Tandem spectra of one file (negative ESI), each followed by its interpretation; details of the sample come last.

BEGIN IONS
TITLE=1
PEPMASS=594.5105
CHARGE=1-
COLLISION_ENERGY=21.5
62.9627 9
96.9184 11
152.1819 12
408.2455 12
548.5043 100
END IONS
Ion formula C36H68NO5-; adduct and structure open. Elutes at 15.1 min.
Assigned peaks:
  m/z 548.5043 C35H66NO3-

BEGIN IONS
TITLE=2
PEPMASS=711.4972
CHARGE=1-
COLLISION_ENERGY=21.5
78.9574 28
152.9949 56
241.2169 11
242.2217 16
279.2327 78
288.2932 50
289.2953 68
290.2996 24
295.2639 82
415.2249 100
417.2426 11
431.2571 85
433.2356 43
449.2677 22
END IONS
Level 3: PA 18:2_19:1 | C40H73O8P | [M-H]-. Double-bond positions are not determined. Elutes at 15.1 min.
Assigned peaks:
  m/z 152.9949 C3H6O5P-
  m/z 241.2169 C15H29O2-
  m/z 279.2327 C18H31O2-
  m/z 295.2639 C19H35O2-
  m/z 415.2249 C21H36O6P-
  m/z 431.2571 C22H40O6P-
  m/z 433.2356 C21H38O7P-
  m/z 449.2677 C22H42O7P-

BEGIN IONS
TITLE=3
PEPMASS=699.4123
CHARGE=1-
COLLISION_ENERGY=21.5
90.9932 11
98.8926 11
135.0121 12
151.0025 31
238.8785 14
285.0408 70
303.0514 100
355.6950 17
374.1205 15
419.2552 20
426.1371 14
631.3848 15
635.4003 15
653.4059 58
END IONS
Ion formula C40H59O10-; adduct and structure open. Elutes at 15.2 min.
Assigned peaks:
  m/z 285.0408 C15H9O6-
  m/z 303.0514 C15H11O7-
  m/z 631.3848 C36H55O9-
  m/z 653.4059 C39H57O8-

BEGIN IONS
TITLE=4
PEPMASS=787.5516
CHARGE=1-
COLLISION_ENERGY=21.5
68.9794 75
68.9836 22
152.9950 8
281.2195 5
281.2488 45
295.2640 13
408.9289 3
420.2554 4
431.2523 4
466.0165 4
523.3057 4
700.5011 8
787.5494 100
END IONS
Head-group and chain ions give phosphatidylglycerol (or its isomer BMP): PG 18:1_19:1, C43H81O10P, [M-H]-. Elutes at 15.6 min.
Assigned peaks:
  m/z 152.9950 C3H6O5P-
  m/z 281.2488 C18H33O2-
  m/z 295.2640 C19H35O2-
  m/z 787.5494 precursor

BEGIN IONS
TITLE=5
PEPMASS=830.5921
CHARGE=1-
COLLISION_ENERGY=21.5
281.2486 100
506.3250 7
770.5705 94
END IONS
C45H85NO10P-; most likely C44H84NO8P as [M+HCOO]-. No structure assigned. Class: Glycerophospholipids. Elutes at 15.8 min.
Assigned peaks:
  m/z 281.2486 C18H33O2-
  m/z 506.3250 C25H49NO7P-
  m/z 770.5705 C43H81NO8P-

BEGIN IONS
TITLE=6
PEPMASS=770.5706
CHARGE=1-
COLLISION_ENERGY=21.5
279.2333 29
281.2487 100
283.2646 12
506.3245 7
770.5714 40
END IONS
C43H81NO8P-; most likely C43H82NO8P as [M-H]-. No structure assigned. Class: Glycerophospholipids. Elutes at 16.1 min.
Chance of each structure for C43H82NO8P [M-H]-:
  PE-NMe2(18:1(11Z)/18:1(9Z)), CCCCCCC=CCCCCCCCCCC(=O)OCC(COP(=O)(O)OCCN(C)C)OC(=O)CCCCCCCC=CCCCCCCCC, p=0.14
  other, p=0.86
Assigned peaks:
  m/z 279.2333 C18H31O2-
  m/z 281.2487 C18H33O2-
  m/z 283.2646 C18H35O2-
  m/z 506.3245 C25H49NO7P-
  m/z 770.5714 precursor

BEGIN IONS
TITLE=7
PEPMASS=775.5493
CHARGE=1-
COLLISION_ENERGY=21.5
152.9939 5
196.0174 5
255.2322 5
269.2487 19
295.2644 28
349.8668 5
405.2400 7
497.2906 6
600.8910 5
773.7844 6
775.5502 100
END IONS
C42H80O10P-; most likely C42H81O10P as [M-H]-. No structure assigned. Class: Glycerophospholipids. Elutes at 16.2 min.
Assigned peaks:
  m/z 255.2322 C16H31O2-
  m/z 269.2487 C17H33O2-
  m/z 295.2644 C19H35O2-
  m/z 405.2400 C20H38O6P-
  m/z 775.5502 precursor

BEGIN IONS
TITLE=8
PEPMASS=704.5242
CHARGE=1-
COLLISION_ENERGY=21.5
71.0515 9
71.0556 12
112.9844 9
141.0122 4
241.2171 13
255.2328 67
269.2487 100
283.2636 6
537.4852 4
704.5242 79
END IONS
Lipid PE 33:0 (C38H76NO8P, [M-H]-); chains and positions are not fixed. Elutes at 16.8 min.
Assigned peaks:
  m/z 241.2171 C15H29O2-
  m/z 255.2328 C16H31O2-
  m/z 269.2487 C17H33O2-
  m/z 283.2636 C18H35O2-
  m/z 704.5242 precursor

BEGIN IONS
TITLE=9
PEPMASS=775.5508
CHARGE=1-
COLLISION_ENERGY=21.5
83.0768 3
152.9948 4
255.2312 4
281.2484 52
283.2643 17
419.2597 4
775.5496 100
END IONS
Head-group and chain ions give phosphatidylglycerol (or its isomer BMP): PG 18:0_18:1, C42H81O10P, [M-H]-. Elutes at 16.9 min.
Assigned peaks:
  m/z 152.9948 C3H6O5P-
  m/z 281.2484 C18H33O2-
  m/z 283.2643 C18H35O2-
  m/z 419.2597 C28H35O3-
  m/z 775.5496 precursor

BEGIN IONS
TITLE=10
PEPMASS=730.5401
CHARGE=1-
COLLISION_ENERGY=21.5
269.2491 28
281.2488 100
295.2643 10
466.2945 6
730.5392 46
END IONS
C40H77NO8P-; most likely C40H78NO8P as [M-H]-. No structure assigned. Class: Glycerophospholipids. Elutes at 17.4 min.
Assigned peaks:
  m/z 269.2491 C17H33O2-
  m/z 281.2488 C18H33O2-
  m/z 295.2643 C19H35O2-
  m/z 466.2945 C22H45NO7P-
  m/z 730.5392 precursor

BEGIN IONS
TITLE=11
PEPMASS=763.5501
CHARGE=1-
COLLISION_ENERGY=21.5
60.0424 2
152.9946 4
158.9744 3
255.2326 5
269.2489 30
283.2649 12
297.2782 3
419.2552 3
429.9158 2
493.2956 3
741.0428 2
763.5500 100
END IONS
PG 17:0_18:0, C41H81O10P, [M-H]-; phosphatidylglycerol (or its isomer BMP) by its class-specific fragments. Elutes at 17.5 min.
Assigned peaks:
  m/z 255.2326 C16H31O2-
  m/z 269.2489 C17H33O2-
  m/z 283.2649 C18H35O2-
  m/z 763.5500 precursor

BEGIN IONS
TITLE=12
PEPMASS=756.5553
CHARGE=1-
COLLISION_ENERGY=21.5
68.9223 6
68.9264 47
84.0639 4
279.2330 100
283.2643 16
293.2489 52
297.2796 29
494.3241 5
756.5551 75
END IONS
Ion formula C42H79NO8P-; adduct and structure open. Class: Glycerophospholipids. Elutes at 17.6 min.
Assigned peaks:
  m/z 279.2330 C18H31O2-
  m/z 283.2643 C18H35O2-
  m/z 293.2489 C19H33O2-
  m/z 297.2796 C19H37O2-
  m/z 494.3241 C24H49NO7P-
  m/z 756.5551 precursor

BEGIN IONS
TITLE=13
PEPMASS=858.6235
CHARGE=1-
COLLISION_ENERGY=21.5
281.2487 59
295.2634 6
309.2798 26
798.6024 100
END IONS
phosphatidylcholine; PC 18:1_20:1; C46H88NO8P; [M+HCOO]-. Elutes at 18.0 min.
Assigned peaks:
  m/z 281.2487 C18H33O2-
  m/z 295.2634 C19H35O2-
  m/z 309.2798 C20H37O2-
  m/z 798.6024 C45H85NO8P-

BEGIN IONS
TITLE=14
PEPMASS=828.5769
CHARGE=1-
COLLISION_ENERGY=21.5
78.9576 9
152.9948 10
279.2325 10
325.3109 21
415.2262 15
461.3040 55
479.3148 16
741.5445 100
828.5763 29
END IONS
PS 18:2_21:0, C45H84NO10P, [M-H]-; phosphatidylserine by its class-specific fragments. Double-bond positions are not determined. Elutes at 18.6 min.
Assigned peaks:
  m/z 279.2325 C18H31O2-
  m/z 325.3109 C21H41O2-
  m/z 415.2262 C21H36O6P-
  m/z 461.3040 C24H46O6P-
  m/z 479.3148 C24H48O7P-
  m/z 741.5445 C42H78O8P-
  m/z 828.5763 precursor

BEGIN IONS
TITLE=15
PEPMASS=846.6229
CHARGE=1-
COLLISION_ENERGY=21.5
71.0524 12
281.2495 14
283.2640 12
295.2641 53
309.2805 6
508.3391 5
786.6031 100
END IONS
Head-group and chain ions give phosphatidylcholine: PC 18:0_19:1, C45H88NO8P, [M+HCOO]-. Elutes at 18.7 min.
Assigned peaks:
  m/z 281.2495 C18H33O2-
  m/z 283.2640 C18H35O2-
  m/z 295.2641 C19H35O2-
  m/z 309.2805 C20H37O2-
  m/z 786.6031 C44H85NO8P-

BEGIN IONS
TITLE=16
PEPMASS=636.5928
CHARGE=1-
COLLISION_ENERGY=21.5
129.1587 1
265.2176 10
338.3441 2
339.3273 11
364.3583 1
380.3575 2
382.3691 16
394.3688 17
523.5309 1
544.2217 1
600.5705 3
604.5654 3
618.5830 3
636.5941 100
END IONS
Precursor ion composition C40H78NO4-; no structure assigned. Elutes at 20.6 min.
Assigned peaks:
  m/z 265.2176 C17H29O2-
  m/z 339.3273 C22H43O2-
  m/z 364.3583 C24H46NO-
  m/z 382.3691 C24H48NO2-
  m/z 394.3688 C25H48NO2-
  m/z 618.5830 C40H76NO3-
  m/z 636.5941 precursor

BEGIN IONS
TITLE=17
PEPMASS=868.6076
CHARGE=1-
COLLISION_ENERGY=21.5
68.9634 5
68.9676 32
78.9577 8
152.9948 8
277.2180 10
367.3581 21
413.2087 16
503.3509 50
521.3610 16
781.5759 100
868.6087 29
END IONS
Fragments are those of a phosphatidylserine. Mass fits PS 18:3_24:0, C48H88NO10P, as [M-H]-. Elutes at 20.7 min.
Assigned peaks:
  m/z 152.9948 C3H6O5P-
  m/z 277.2180 C18H29O2-
  m/z 367.3581 C24H47O2-
  m/z 413.2087 C21H34O6P-
  m/z 503.3509 C27H52O6P-
  m/z 521.3610 C27H54O7P-
  m/z 781.5759 C45H82O8P-
  m/z 868.6087 precursor

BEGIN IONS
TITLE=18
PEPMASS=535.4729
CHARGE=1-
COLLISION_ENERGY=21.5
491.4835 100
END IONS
Ion formula C34H63O4-; adduct and structure open. Class: Fatty Acyls. Elutes at 21.0 min.
Assigned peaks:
  m/z 491.4835 C33H63O2-

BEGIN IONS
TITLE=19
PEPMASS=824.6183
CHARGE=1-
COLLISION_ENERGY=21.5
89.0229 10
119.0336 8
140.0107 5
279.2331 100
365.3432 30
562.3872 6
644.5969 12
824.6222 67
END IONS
Lipid: PE 18:2_24:1 (C47H88NO8P, [M-H]-). Elutes at 21.3 min.
Assigned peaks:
  m/z 279.2331 C18H31O2-
  m/z 365.3432 C24H45O2-
  m/z 562.3872 C29H57NO7P-
  m/z 644.5969 C42H78NO3-
  m/z 824.6222 precursor

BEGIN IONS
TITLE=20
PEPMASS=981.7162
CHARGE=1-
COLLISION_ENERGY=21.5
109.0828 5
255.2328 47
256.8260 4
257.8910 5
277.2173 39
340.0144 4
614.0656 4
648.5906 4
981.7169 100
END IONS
C56H102O11P-; most likely C56H103O11P as [M-H]-. No structure assigned. Class: Glycerophospholipids. Elutes at 23.2 min.
Chance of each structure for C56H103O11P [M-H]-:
  CCC=CCC=CCC=CCCCCCCCC(=O)OCC(COP(=O)(O)OCC(CO)OC(=O)CCCCCCCCCCCCCCC)OC(=O)CCCCCCCCCCCCCCC, p=0.13
  CCC=CCC=CCC=CCCCCCCCC(=O)OC(COC(=O)CCCCCCCCCCCCCCC)COP(=O)(O)OCC(CO)OC(=O)CCCCCCCCCCCCCCC, p=0.12
  other, p=0.75
Assigned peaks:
  m/z 255.2328 C16H31O2-
  m/z 277.2173 C18H29O2-
  m/z 981.7169 precursor

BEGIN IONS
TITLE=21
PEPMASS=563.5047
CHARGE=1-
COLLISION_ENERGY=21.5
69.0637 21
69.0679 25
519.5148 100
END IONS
Ion formula C36H67O4-; adduct and structure open. Class: Fatty Acyls. Elutes at 23.3 min.
Chance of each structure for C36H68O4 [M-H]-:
  2-[(Z)-hexadec-7-enyl]-3-hexadecylbutanedioic acid, CCCCCCCCC=CCCCCCCC(C(=O)O)C(CCCCCCCCCCCCCCCC)C(=O)O, p=0.10
  other, p=0.90
Assigned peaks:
  m/z 519.5148 C35H67O2-

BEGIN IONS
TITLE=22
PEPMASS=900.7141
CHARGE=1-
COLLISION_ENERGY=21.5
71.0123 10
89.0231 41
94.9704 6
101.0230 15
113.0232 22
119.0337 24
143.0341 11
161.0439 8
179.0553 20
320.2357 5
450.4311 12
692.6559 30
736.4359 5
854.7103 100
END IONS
Ion formula C51H98NO11-; adduct and structure open. Elutes at 23.4 min.
Assigned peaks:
  m/z 143.0341 C6H7O4-
  m/z 179.0553 C6H11O6-
  m/z 450.4311 C29H56NO2-
  m/z 692.6559 C44H86NO4-
  m/z 854.7103 C50H96NO9-

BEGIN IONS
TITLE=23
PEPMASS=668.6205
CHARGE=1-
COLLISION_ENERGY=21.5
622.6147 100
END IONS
Ion formula C41H82NO5-; adduct and structure open. Class: Sphingolipids. Elutes at 23.5 min.
Assigned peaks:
  m/z 622.6147 C40H80NO3-

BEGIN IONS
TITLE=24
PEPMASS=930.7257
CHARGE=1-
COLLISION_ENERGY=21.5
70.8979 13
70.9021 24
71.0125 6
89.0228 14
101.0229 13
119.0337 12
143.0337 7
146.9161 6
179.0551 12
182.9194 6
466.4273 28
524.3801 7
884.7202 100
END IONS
Ion formula C52H100NO12-; adduct and structure open. Elutes at 23.5 min.
Assigned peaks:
  m/z 179.0551 C6H11O6-
  m/z 466.4273 C29H56NO3-
  m/z 524.3801 C26H54NO9-
  m/z 884.7202 C51H98NO10-

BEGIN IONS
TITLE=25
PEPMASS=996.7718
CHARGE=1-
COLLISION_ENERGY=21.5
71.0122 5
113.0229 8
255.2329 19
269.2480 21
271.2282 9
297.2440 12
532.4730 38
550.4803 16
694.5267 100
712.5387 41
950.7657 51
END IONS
Ion formula C57H106NO12-; adduct and structure open. Class: Sphingolipids. Elutes at 23.5 min.
Assigned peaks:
  m/z 255.2329 C16H31O2-
  m/z 269.2480 C17H33O2-
  m/z 271.2282 C16H31O3-
  m/z 297.2440 C18H33O3-
  m/z 694.5267 C40H72NO8-
  m/z 712.5387 C40H74NO9-
  m/z 950.7657 C56H104NO10-

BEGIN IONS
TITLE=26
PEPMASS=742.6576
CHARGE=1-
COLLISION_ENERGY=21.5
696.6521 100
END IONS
Ion formula C44H88NO7-; adduct and structure open. Class: Sphingolipids. Elutes at 23.6 min.
Assigned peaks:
  m/z 696.6521 C43H86NO5-

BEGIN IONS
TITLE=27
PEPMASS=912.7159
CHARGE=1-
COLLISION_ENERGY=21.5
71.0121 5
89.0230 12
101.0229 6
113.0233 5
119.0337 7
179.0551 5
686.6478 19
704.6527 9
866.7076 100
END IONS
Ion formula C52H98NO11-; adduct and structure open. Class: Sphingolipids. Elutes at 24.2 min.
Assigned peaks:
  m/z 179.0551 C6H11O6-
  m/z 866.7076 C51H96NO9-

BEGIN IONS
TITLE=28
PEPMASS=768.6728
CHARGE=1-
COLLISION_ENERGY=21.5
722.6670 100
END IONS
Ion formula C46H90NO7-; adduct and structure open. Class: Sphingolipids. Elutes at 24.6 min.
Assigned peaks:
  m/z 722.6670 C45H88NO5-

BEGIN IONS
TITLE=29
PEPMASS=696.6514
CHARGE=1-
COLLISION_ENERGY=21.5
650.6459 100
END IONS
Ion formula C43H86NO5-; adduct and structure open. Class: Sphingolipids. Elutes at 25.1 min.
Assigned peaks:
  m/z 650.6459 C42H84NO3-

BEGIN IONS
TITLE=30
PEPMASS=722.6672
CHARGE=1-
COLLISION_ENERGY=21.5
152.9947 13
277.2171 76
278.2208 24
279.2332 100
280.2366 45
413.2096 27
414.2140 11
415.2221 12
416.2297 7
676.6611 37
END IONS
Ion formula C45H88NO5-; adduct and structure open. Class: Sphingolipids. Elutes at 25.1 min.
Assigned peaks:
  m/z 277.2171 C18H29O2-
  m/z 279.2332 C18H31O2-
  m/z 676.6611 C44H86NO3-

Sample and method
Source: Solanum lycopersicum
Instrument: Thermo Q Exactive Plus Orbitrap
Study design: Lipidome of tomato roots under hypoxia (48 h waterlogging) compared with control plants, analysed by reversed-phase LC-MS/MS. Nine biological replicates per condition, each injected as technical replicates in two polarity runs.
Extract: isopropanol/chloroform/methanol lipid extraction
Treatment: hypoxia (48 h waterlogging)
Method: C30 reversed phase, negative mode
Strain: Moneymaker
Material: roots
Data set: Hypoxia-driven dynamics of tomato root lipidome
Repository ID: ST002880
